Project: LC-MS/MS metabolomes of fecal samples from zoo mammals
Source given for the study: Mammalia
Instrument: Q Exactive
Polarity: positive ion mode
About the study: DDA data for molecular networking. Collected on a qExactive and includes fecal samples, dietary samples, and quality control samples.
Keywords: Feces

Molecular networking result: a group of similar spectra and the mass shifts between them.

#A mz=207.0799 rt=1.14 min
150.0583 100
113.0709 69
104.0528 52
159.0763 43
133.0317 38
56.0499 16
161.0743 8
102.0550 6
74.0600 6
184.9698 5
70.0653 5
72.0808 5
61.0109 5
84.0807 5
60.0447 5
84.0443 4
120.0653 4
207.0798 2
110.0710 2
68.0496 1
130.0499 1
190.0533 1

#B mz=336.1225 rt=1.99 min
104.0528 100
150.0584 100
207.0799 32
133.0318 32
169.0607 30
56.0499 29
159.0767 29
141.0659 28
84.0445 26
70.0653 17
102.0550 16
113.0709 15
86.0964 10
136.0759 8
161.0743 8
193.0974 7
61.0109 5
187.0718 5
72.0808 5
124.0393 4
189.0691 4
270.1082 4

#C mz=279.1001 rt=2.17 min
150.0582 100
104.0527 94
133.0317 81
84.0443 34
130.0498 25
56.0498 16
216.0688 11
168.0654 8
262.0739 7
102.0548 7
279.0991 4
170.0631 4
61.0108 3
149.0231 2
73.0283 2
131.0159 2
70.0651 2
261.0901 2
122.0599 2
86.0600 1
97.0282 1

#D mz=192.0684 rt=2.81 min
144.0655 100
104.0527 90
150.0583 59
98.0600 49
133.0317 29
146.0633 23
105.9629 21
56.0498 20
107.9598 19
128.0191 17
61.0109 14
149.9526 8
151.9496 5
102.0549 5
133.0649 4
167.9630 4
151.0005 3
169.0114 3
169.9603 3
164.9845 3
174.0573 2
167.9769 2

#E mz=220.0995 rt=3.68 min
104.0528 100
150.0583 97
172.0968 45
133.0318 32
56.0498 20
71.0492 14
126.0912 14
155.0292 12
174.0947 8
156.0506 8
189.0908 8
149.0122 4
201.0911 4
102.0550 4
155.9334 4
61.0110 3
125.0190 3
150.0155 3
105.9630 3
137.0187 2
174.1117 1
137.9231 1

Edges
C = E +CHNO2 (59.0006)
B = C +C2H3NO (57.0224)
C = A +C3H4O2 (72.0201)
E = D +C2H4 (28.0311)

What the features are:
C: Level 2: gamma-Glutamylmethionine | C10H18N2O5S | [M+H]+ | CSCCC(NC(=O)CCC(N)C(=O)O)C(=O)O
E: Met-C4:0, C9H17NO3S, [M+H]+, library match (level 2). SMILES CSCCC(NC(=O)CCC)C(=O)O
B: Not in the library, but it fragments like Glycyl-dl-methionine (CSCCC(NC(=O)CN)C(=O)O) offset by +129.0426 = +C5H7NO3. Formula C12H21N3O6S, [M+H]+. The scaffold is a hypothesis.
A: Putatively Glycyl-dl-methionine (C7H14N2O3S, [M+H]+): CSCCC(NC(=O)CN)C(=O)O
D: [M+H]+, C7H13NO3S, OC(=O)C(CCSC)NC(C)=O, N-acetyl-dl-methionine [level 2] The spectrum does not separate it from CCCC(=O)NC(CS)C(=O)O.
